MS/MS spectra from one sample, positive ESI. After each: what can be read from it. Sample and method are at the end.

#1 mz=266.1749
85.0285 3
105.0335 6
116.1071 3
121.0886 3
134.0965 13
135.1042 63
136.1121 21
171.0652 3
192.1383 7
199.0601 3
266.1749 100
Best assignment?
The ion is C15H24NO3+. Estimated probability 0.97. Retention 105 s.
Peaks:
- 85.0285 = C4H5O2+
- 105.0335 = C7H5O+
- 116.1071 = C6H14NO+
- 134.0965 = C9H12N+
- 135.1042 = C9H13N+•
- 136.1121 = C9H14N+
- 192.1383 = C12H18NO+ (loss of C3H6O2)
- 266.1749 = C15H24NO3+ (precursor)

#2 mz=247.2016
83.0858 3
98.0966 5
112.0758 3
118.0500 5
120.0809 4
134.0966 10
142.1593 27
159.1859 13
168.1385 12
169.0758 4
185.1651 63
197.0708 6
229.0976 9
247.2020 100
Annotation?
Ion C12H27N2O3+, likely [M+H]+ of C12H26N2O3; structure open. Class: Carboxylic acids and derivatives. Estimated probability 0.84. Retention 107 s.
Structure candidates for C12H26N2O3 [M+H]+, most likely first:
- NCCCCCCCCCNC(=O)OCCO (in silico): 13%
- not listed: 87%
Peaks:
- 83.0858 = C6H11+
- 98.0966 = C6H12N+
- 112.0758 = C6H10NO+
- 118.0500 = C4H8NO3+
- 120.0809 = C8H10N+
- 134.0966 = C9H12N+
- 142.1593 = C9H20N+
- 159.1859 = C9H23N2+ (loss of C3H4O3)
- 168.1385 = C10H18NO+ (loss of C2H9NO2)
- 185.1651 = C10H21N2O+ (loss of C2H6O2)
- 247.2020 = C12H27N2O3+ (precursor)

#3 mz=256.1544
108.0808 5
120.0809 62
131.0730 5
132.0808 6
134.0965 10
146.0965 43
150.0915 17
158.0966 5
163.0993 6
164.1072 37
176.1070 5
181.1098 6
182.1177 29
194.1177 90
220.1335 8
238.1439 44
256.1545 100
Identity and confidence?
Ion C13H22NO4+, likely [M+H]+ of C13H21NO4; structure open. Estimated probability 0.99. Retention 107 s.
Structure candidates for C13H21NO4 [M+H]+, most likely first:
- 3-[N-(2,3-dihydroxypropyl)-3-methylanilino]propane-1,2-diol, Cc1cccc(N(CC(O)CO)CC(O)CO)c1: 30%
- 3-[N-(2,3-dihydroxypropyl)-4-methylanilino]propane-1,2-diol, Cc1ccc(N(CC(O)CO)CC(O)CO)cc1: 11%
- not listed: 59%
Peaks:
- 108.0808 = C7H10N+
- 120.0809 = C8H10N+
- 132.0808 = C9H10N+
- 134.0965 = C9H12N+
- 146.0965 = C10H12N+
- 150.0915 = C9H12NO+
- 158.0966 = C11H12N+ (loss of C2H10O4)
- 164.1072 = C10H14NO+ (loss of C3H8O3)
- 176.1070 = C11H14NO+ (loss of C2H8O3)
- 182.1177 = C10H16NO2+ (loss of C3H6O2)
- 194.1177 = C11H16NO2+ (loss of C2H6O2)
- 220.1335 = C13H18NO2+ (loss of 2 H2O)
- 238.1439 = C13H20NO3+ (loss of H2O)
- 256.1545 = C13H22NO4+ (precursor)

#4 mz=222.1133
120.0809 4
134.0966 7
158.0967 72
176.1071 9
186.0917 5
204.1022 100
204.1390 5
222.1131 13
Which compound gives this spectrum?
Formula only (level 4): C12H15NO3, [M+H]+. Retention 108 s.
Peaks:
- 120.0809 = C8H10N+
- 134.0966 = C9H12N+ (loss of C3H4O3)
- 158.0967 = C11H12N+ (loss of CH2O2 + H2O)
- 176.1071 = C11H14NO+ (loss of CH2O2)
- 186.0917 = C12H12NO+ (loss of 2 H2O)
- 204.1022 = C12H14NO2+ (loss of H2O)
- 222.1131 = C12H16NO3+ (precursor)

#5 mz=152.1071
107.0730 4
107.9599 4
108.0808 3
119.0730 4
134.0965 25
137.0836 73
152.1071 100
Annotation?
Ion C9H14NO+, likely [M+H]+ of C9H13NO; structure open. Estimated probability 0.94. Retention 109 s.
Peaks:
- 108.0808 = C7H10N+ (loss of C2H4O)
- 134.0965 = C9H12N+ (loss of H2O)
- 137.0836 = C8H11NO+•
- 152.1071 = C9H14NO+ (precursor)

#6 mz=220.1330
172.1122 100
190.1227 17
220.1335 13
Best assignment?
Ion C13H18NO2+, likely [M+H]+ of C13H17NO2; structure open. Estimated probability 0.73. Retention 111 s.
Structure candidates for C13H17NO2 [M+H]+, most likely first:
- [3-(1-methyl-2,3-dihydroindol-5-yl)oxetan-3-yl]methanol, CN1CCc2cc(C3(CO)COC3)ccc21: 36%
- not listed: 64%
Peaks:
- 172.1122 = C12H14N+ (loss of CH4O2)
- 190.1227 = C12H16NO+ (loss of CH2O)
- 220.1335 = C13H18NO2+ (precursor)

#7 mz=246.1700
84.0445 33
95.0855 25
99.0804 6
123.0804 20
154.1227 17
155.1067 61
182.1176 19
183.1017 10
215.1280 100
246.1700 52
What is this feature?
The ion is C12H24NO4+. Estimated probability 0.97. Retention 111 s.
Peaks:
- 84.0445 = C4H6NO+
- 95.0855 = C7H11+
- 99.0804 = C6H11O+
- 123.0804 = C8H11O+
- 154.1227 = C9H16NO+ (loss of C3H8O3)
- 155.1067 = C9H15O2+ (loss of C3H9NO2)
- 182.1176 = C10H16NO2+ (loss of C2H8O2)
- 183.1017 = C10H15O3+ (loss of C2H9NO)
- 215.1280 = C11H19O4+ (loss of CH5N)
- 246.1700 = C12H24NO4+ (precursor)

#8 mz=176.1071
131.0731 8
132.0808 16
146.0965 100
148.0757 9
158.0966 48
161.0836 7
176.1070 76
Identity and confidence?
Ion C11H14NO+, likely [M+H]+ of C11H13NO; structure open. Estimated probability 0.97. Retention 114 s.
Structure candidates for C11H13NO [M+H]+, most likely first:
- (1,3-dimethylindol-2-yl)methanol, Cc1c(CO)n(C)c2ccccc12: 30%
- (1,6-dimethylindol-2-yl)methanol, Cc1ccc2cc(CO)n(C)c2c1: 3%
- not listed: 67%
Peaks:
- 132.0808 = C9H10N+ (loss of C2H4O)
- 146.0965 = C10H12N+ (loss of CH2O)
- 148.0757 = C9H10NO+ (loss of C2H4)
- 158.0966 = C11H12N+ (loss of H2O)
- 176.1070 = C11H14NO+ (precursor)

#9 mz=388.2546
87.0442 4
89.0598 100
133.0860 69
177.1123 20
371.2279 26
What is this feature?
Best structure, with high confidence: Octaethylene glycol, OCCOCCOCCOCCOCCOCCOCCOCCO (C16H34O9, [M+NH4]+). Estimated probability 0.91. Retention 114 s.
Structure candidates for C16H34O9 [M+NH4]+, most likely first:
- Octaethylene glycol, OCCOCCOCCOCCOCCOCCOCCOCCO: 91%
- not listed: 9%
Peaks:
- 87.0442 = C4H7O2+
- 89.0598 = C4H9O2+ (*CCOCCO)
- 133.0860 = C6H13O3+ (*CCOCCOCCO)
- 177.1123 = C8H17O4+ (*CCOCCOCCOCCO)
- 371.2279 = C16H35O9+ (loss of NH3)

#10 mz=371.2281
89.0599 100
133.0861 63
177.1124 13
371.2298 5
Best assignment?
Best structure, with high confidence: Octaethylene glycol, OCCOCCOCCOCCOCCOCCOCCOCCO (C16H34O9, [M+H]+). Class: Organooxygen compounds. Estimated probability 0.92. Retention 115 s.
Structure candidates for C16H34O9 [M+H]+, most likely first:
- Octaethylene glycol, OCCOCCOCCOCCOCCOCCOCCOCCO: 92%
- not listed: 8%
Peaks:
- 89.0599 = C4H9O2+ (*CCOCCO)
- 133.0861 = C6H13O3+ (*CCOCCOCCO)
- 177.1124 = C8H17O4+ (*CCOCCOCCOCCO)
- 371.2298 = C16H35O9+ (precursor)

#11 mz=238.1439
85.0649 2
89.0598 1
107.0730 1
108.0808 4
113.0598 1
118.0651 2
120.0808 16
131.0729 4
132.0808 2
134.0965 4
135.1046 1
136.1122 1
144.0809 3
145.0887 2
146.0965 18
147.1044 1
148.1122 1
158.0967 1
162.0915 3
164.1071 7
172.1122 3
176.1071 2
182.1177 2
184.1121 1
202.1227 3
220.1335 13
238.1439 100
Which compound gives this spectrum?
Ion C13H20NO3+, likely [M+H]+ of C13H19NO3; structure open. Estimated probability 0.97. Retention 118 s.
Peaks:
- 85.0649 = C5H9O+
- 108.0808 = C7H10N+
- 113.0598 = C6H9O2+
- 118.0651 = C8H8N+
- 120.0808 = C8H10N+
- 131.0729 = C9H9N+•
- 132.0808 = C9H10N+
- 134.0965 = C9H12N+
- 136.1122 = C9H14N+
- 144.0809 = C10H10N+ (loss of C3H10O3)
- 146.0965 = C10H12N+ (loss of C3H8O3)
- 148.1122 = C10H14N+ (loss of C3H6O3)
- 158.0967 = C11H12N+ (loss of C2H8O3)
- 162.0915 = C10H12NO+ (loss of C3H8O2)
- 164.1071 = C10H14NO+ (loss of C3H6O2)
- 172.1122 = C12H14N+ (loss of CH6O3)
- 176.1071 = C11H14NO+ (loss of C2H6O2)
- 182.1177 = C10H16NO2+ (loss of C3H4O)
- 184.1121 = C13H14N+ (loss of 3 H2O)
- 202.1227 = C13H16NO+ (loss of 2 H2O)
- 220.1335 = C13H18NO2+ (loss of H2O)
- 238.1439 = C13H20NO3+ (precursor)

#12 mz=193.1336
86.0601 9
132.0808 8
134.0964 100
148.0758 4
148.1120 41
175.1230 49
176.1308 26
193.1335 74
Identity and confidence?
Ion C11H17N2O+, likely [M+H]+ of C11H16N2O; structure open. Estimated probability 0.73. Retention 122 s.
Peaks:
- 86.0601 = C4H8NO+
- 132.0808 = C9H10N+ (loss of C2H7NO)
- 134.0964 = C9H12N+ (loss of C2H5NO)
- 148.0758 = C9H10NO+ (loss of C2H7N)
- 148.1120 = C10H14N+ (loss of CH3NO)
- 175.1230 = C11H15N2+ (loss of H2O)
- 176.1308 = C11H16N2+•
- 193.1335 = C11H17N2O+ (precursor)

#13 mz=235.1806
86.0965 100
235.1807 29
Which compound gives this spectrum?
Ion C14H23N2O+, likely [M+H]+ of C14H22N2O; structure open. Estimated probability 0.98. Retention 124 s.
Peaks:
- 86.0965 = C5H12N+
- 235.1807 = C14H23N2O+ (precursor)

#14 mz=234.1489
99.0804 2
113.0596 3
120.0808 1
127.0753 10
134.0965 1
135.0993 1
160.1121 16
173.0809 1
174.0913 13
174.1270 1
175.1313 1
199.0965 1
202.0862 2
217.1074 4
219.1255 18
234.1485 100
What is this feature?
The ion is C14H20NO2+. Estimated probability 0.99. Retention 125 s.
Peaks:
- 99.0804 = C6H11O+
- 113.0596 = C6H9O2+
- 120.0808 = C8H10N+
- 127.0753 = C7H11O2+
- 134.0965 = C9H12N+
- 160.1121 = C11H14N+ (loss of C3H6O2)
- 174.0913 = C11H12NO+ (loss of C3H8O)
- 174.1270 = C12H16N+ (loss of C2H4O2)
- 219.1255 = C13H17NO2+•
- 234.1485 = C14H20NO2+ (precursor)

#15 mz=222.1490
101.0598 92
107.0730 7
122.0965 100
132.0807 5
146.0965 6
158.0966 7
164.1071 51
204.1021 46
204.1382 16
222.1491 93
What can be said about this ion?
The ion is C13H20NO2+. Estimated probability 0.99. Retention 126 s.
Peaks:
- 101.0598 = C5H9O2+
- 122.0965 = C8H12N+
- 132.0807 = C9H10N+ (loss of C4H10O2)
- 146.0965 = C10H12N+ (loss of C3H8O2)
- 158.0966 = C11H12N+ (loss of C2H8O2)
- 164.1071 = C10H14NO+ (loss of C3H6O)
- 204.1382 = C13H18NO+ (loss of H2O)
- 222.1491 = C13H20NO2+ (precursor)

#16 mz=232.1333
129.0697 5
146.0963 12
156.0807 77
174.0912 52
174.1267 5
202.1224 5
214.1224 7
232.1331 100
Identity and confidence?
The ion is C14H18NO2+. Estimated probability 0.99. Retention 130 s.
Peaks:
- 129.0697 = C10H9+
- 146.0963 = C10H12N+ (loss of C4H6O2)
- 156.0807 = C11H10N+ (loss of C3H8O2)
- 174.0912 = C11H12NO+ (loss of C3H6O)
- 202.1224 = C13H16NO+ (loss of CH2O)
- 214.1224 = C14H16NO+ (loss of H2O)
- 232.1331 = C14H18NO2+ (precursor)

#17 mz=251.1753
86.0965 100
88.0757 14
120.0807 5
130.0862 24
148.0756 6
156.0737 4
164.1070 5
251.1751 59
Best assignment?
Lidocaine-N-Oxide, C14H22N2O2, [M+H]+, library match (level 2). SMILES CC[N+]([O-])(CC)CC(=O)Nc1c(C)cccc1C No standard was run, so an isomer is possible. Retention 132 s.
Peaks:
- 86.0965 = C5H12N+
- 88.0757 = C4H10NO+ (*[N+]([O-])(CC)CC)
- 120.0807 = C8H10N+ (*Nc1c(C)cccc1C)
- 130.0862 = C6H12NO2+ (*C(=O)C[N+]([O-])(CC)CC)
- 148.0756 = C9H10NO+ (*C(=O)Nc1c(C)cccc1C)
- 164.1070 = C10H14NO+ (*CC(=O)Nc1c(C)cccc1C)
- 251.1751 = C14H23N2O2+ (precursor)

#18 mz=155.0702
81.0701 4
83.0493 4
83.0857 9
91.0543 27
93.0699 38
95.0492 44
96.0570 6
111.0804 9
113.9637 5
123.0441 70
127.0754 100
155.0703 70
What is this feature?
The ion is C8H11O3+. Estimated probability 1.00. Retention 132 s.
Peaks:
- 81.0701 = C6H9+ (loss of C2H2O3)
- 83.0493 = C5H7O+ (loss of C3H4O2)
- 83.0857 = C6H11+ (loss of C2O3)
- 91.0543 = C7H7+ (loss of CH2O2 + H2O)
- 93.0699 = C7H9+ (loss of CH2O3)
- 95.0492 = C6H7O+ (loss of C2H4O2)
- 111.0804 = C7H11O+ (loss of CO2)
- 123.0441 = C7H7O2+ (loss of CH4O)
- 127.0754 = C7H11O2+ (loss of CO)
- 155.0703 = C8H11O3+ (precursor)

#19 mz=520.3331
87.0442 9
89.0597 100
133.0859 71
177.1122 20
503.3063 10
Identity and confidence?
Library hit: undecaethylene glycol; C22H46O12; [M+NH4]+; OCCOCCOCCOCCOCCOCCOCCOCCOCCOCCOCCO. Isomers are not excluded. Retention 132 s.
Peaks:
- 87.0442 = C4H7O2+
- 89.0597 = C4H9O2+ (*CCOCCO)
- 133.0859 = C6H13O3+ (*CCOCCOCCO)
- 177.1122 = C8H17O4+ (*CCOCCOCCOCCO)
- 503.3063 = C22H47O12+ (loss of NH3)

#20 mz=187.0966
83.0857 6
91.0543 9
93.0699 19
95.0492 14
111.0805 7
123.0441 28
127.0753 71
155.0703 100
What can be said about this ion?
The ion is C9H15O4+. Estimated probability 1.00. Retention 132 s.
Peaks:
- 83.0857 = C6H11+
- 91.0543 = C7H7+ (loss of C2H8O4)
- 93.0699 = C7H9+ (loss of C2H6O4)
- 95.0492 = C6H7O+ (loss of C3H8O3)
- 111.0805 = C7H11O+ (loss of C2H4O3)
- 123.0441 = C7H7O2+ (loss of C2H8O2)
- 127.0753 = C7H11O2+ (loss of C2H4O2)
- 155.0703 = C8H11O3+ (loss of CH4O)

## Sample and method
Organism: Homo sapiens
Acquired on: Q Exactive
Clinical group: no disease reported
Method: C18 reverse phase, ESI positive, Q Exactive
Extract: methanol-water (1:1)
Material: tooth powder
Data set: phase2 1000 teeth
Keywords: Teeth, Stains
Accession: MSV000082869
